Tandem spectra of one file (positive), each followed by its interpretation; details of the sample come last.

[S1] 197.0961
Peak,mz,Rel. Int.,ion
1,50.0016,5,
2,68.9192,6,
3,90.9480,39,
4,91.0549,7,C7H7+
5,91.9558,46,
6,95.0499,30,C6H7O+
7,98.9864,5,
8,102.9480,7,
9,104.9635,49,
10,105.0337,100,C7H5O+ (loss of C7H8)
11,118.9435,11,
12,119.0502,49,C8H7O+ (loss of C6H6)
13,119.9238,5,
14,119.9511,13,
15,122.9746,7,
16,132.9039,11,
Interpretation: Ion C14H13O+, likely [M+H]+ of C14H12O; structure open. Likely class: Benzene and substituted derivatives. Estimated probability 0.99. RT = 590 s.
Chance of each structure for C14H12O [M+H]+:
- 7% 4-Methylbenzophenone, Cc1ccc(C(=O)c2ccccc2)cc1
- 3% (3-methylphenyl)-phenylmethanone, Cc1cccc(C(=O)c2ccccc2)c1
- 90% something else

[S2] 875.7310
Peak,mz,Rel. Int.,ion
1,309.2063,7,C18H29O4+
2,449.3604,100,C26H50NaO4+
3,450.3677,8,
Interpretation: Ion formula C52H100NaO8+; adduct and structure open. Estimated probability 0.97. RT = 638 s

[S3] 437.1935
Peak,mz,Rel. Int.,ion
1,90.9766,1,
2,243.0992,1,C13H16NaO3+
3,303.1206,12,C15H20NaO5+
4,304.1238,1,
5,437.1944,100,precursor
Interpretation: Ion formula C24H30NaO6+; adduct and structure open. Estimated probability 0.96. RT = 592 s.
Chance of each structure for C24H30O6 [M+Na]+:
- 14% Dimethyldibenzylidene sorbitol, Cc1ccc(C2OC3COC(c4ccc(C)c(C)c4)OC3C(C(O)CO)O2)cc1C
- 6% CCc1ccc(C2OC3COC(c4ccc(CC)cc4)OC3C(C(O)CO)O2)cc1
- 3% Eplerenone, COC(=O)C1CC2=CC(=O)CCC2(C)C23OC2CC2(C)C(CCC24CCC(=O)O4)C13
- 77% something else

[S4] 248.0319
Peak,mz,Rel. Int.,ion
1,94.0654,44,C6H8N+
2,95.0494,2,C6H7O+
3,106.0654,14,C7H8N+
4,122.0603,54,C7H8NO+
5,150.0552,100,C8H8NO2+ (*Cc1cnc(C)c(O)c1C=O)
6,151.0585,3,
7,168.0657,23,C8H10NO3+ (*OCc1cnc(C)c(O)c1C=O)
Interpretation: C8H10NO6P, seen as [M+H]+. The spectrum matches Pyridoxal 5'-phosphate, Cc1ncc(COP(=O)(O)O)c(C=O)c1O (MSI level 2). (Organoheterocyclic compounds / Pyridines and derivatives). RT = 126 s

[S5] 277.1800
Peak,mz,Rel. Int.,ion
1,117.8881,5,
2,147.0452,28,
3,165.0557,8,
4,179.1081,29,
5,235.1694,100,C15H23O2+ (loss of C2H2O)
Interpretation: Ion formula C17H25O3+; adduct and structure open. Estimated probability 0.93. RT = 603 s

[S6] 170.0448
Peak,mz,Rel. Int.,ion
1,52.9692,4,
2,92.0501,10,C6H6N+ (loss of CH2O4)
3,93.0576,64,
4,96.0453,18,C5H6NO+ (loss of C2H2O3)
5,108.0447,100,C6H6NO+ (loss of CH2O3)
6,124.0402,7,C6H6NO2+ (loss of CH2O2)
7,152.0343,36,C7H6NO3+ (loss of H2O)
8,166.0479,5,
9,170.0449,59,precursor
Interpretation: Ion C7H8NO4+, likely [M+H]+ of C7H7NO4; structure open. Estimated probability 0.93. RT = 305 s.
Chance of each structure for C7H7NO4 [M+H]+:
- 8% Nc1ccc(OO)c(C(=O)O)c1 (in silico)
- 4% 4-(hydroperoxyamino)benzoic acid, O=C(O)c1ccc(NOO)cc1
- 3% 5-amino-2-hydroxybenzenecarboperoxoic acid, Nc1ccc(O)c(C(=O)OO)c1
- 85% something else

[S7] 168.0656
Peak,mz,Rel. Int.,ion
1,90.9484,6,
2,91.9562,11,
3,94.0659,49,C6H8N+ (loss of C2H2O3)
4,98.9851,8,
5,106.0659,7,C7H8N+ (loss of CH2O3)
6,122.0611,33,C7H8NO+ (loss of CH2O2)
7,130.9828,6,
8,150.0551,100,C8H8NO2+ (loss of H2O)
9,168.0669,6,precursor
Interpretation: Ion C8H10NO3+, likely [M+H]+ of C8H9NO3; structure open. Likely class: Pyridines and derivatives. Estimated probability 0.98. RT = 82 s.
Chance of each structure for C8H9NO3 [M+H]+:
- 15% Pyridoxal, Cc1ncc(CO)c(C=O)c1O
- 85% something else

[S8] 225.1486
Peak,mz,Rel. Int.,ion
1,50.9665,2,
2,63.8934,1,
3,79.0548,2,C6H7+
4,81.0704,3,C6H9+
5,85.0654,2,C5H9O+
6,91.0549,2,C7H7+
7,95.0863,7,C7H11+
8,97.0656,3,C6H9O+
9,97.1021,2,C7H13+
10,105.0705,1,C8H9+
11,109.0651,11,C7H9O+
12,109.1019,3,C8H13+
13,121.1020,3,C9H13+
14,123.0810,3,C8H11O+
15,123.1169,2,C9H15+
16,151.0763,1,C9H11O2+ (loss of C4H10O)
17,155.0723,1,
18,177.0920,3,C11H13O2+ (loss of C2H8O)
19,195.1028,2,
20,210.1254,16,C12H18O3+•
21,225.1486,100,precursor
Interpretation: Ion C13H21O3+, likely [M+H]+ of C13H20O3; structure open. Likely class: Pyrans. Estimated probability 0.97. RT = 567 s

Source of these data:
Instrument: Thermo Fusion
Sample: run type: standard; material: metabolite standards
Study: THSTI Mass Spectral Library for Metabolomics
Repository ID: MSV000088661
